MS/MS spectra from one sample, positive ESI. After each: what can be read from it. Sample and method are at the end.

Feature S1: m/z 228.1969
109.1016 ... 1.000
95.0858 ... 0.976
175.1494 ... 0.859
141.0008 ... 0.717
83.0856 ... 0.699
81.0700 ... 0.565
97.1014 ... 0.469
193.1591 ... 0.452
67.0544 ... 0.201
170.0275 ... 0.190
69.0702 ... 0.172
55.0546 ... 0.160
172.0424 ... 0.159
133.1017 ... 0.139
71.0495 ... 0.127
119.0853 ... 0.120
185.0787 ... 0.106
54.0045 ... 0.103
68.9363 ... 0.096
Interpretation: Composition C13H26NO2+; not identified further. Retention time: 844 s. CE 30.
Fragment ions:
55.0546 C4H7+
67.0544 C5H7+
69.0702 C5H9+
71.0495 C4H7O+
81.0700 C6H9+
83.0856 C6H11+
95.0858 C7H11+
97.1014 C7H13+
109.1016 C8H13+
119.0853 C9H11+
133.1017 C10H13+
175.1494 C13H19+
193.1591 C13H21O+

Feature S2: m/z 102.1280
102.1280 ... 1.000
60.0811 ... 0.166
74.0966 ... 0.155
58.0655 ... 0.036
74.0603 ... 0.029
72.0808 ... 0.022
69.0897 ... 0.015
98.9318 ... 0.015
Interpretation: Composition C6H16N+; not identified further. Likely class: Organonitrogen compounds. Retention time: 845 s. CE 30.
Fragment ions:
58.0655 C3H8N+
60.0811 C3H10N+
72.0808 C4H10N+
74.0966 C4H12N+
102.1280 C6H16N+ (precursor)

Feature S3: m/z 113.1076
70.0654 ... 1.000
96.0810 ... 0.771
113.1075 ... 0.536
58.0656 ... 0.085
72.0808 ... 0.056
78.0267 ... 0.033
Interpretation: C6H13N2+; most likely C6H12N2 as [M+H]+. No structure assigned. Retention time: 845 s. CE 30.
Fragment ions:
58.0656 C3H8N+
70.0654 C4H8N+
72.0808 C4H10N+
96.0810 C6H10N+
113.1075 C6H13N2+ (precursor)

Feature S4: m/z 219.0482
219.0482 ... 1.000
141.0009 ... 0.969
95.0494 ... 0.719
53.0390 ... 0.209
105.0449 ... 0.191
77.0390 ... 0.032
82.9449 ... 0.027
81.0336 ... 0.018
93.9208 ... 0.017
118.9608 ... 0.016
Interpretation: C12H11O2S+; most likely C12H10O2S as [M+H]+. No structure assigned. Likely class: Benzene and substituted derivatives. Retention time: 847 s. CE 30.
Possible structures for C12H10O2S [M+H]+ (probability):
Diphenylsulfone, O=S(=O)(c1ccccc1)c1ccccc1: 47%
other: 53%
Fragment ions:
53.0390 C4H5+
95.0494 C6H7O+
141.0009 C6H5O2S+
219.0482 C12H11O2S+ (precursor)

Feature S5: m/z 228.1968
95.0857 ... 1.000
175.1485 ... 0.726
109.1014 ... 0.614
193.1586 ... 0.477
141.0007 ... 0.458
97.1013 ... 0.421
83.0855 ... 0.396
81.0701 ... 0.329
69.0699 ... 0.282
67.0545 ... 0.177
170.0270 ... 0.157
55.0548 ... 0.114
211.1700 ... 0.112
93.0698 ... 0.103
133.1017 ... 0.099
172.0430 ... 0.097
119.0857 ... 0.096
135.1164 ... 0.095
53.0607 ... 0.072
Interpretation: Composition C13H26NO2+; not identified further. Retention time: 848 s. CE 30.
Fragment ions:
55.0548 C4H7+
67.0545 C5H7+
69.0699 C5H9+
81.0701 C6H9+
83.0855 C6H11+
93.0698 C7H9+
95.0857 C7H11+
97.1013 C7H13+
109.1014 C8H13+
119.0857 C9H11+
133.1017 C10H13+
135.1164 C10H15+
175.1485 C13H19+
193.1586 C13H21O+
211.1700 C13H23O2+

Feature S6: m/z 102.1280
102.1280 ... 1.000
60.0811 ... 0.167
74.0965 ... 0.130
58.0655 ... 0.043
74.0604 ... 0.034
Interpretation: Composition C6H16N+; not identified further. Likely class: Organonitrogen compounds. Retention time: 848 s. CE 30.
Fragment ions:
58.0655 C3H8N+
60.0811 C3H10N+
74.0965 C4H12N+
102.1280 C6H16N+ (precursor)

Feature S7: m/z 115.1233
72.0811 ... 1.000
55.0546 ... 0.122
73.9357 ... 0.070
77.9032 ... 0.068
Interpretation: Composition C6H15N2+; not identified further. Retention time: 848 s. CE 30.
Fragment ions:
55.0546 C4H7+
72.0811 C4H10N+

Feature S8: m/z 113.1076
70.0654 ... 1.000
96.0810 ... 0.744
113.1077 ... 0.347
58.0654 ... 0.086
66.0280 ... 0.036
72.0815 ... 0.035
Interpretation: C6H13N2+; most likely C6H12N2 as [M+H]+. No structure assigned. Retention time: 848 s. CE 30.
Fragment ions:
58.0654 C3H8N+
70.0654 C4H8N+
96.0810 C6H10N+
113.1077 C6H13N2+ (precursor)

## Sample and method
Sample origin: Homo sapiens
Acquired on: Thermo Q Exactive Plus Orbitrap
Material: jejunum lumen supernatant
Time: time point 3
Method: HILIC, positive mode
Run details: factor: Time point 3
Dataset: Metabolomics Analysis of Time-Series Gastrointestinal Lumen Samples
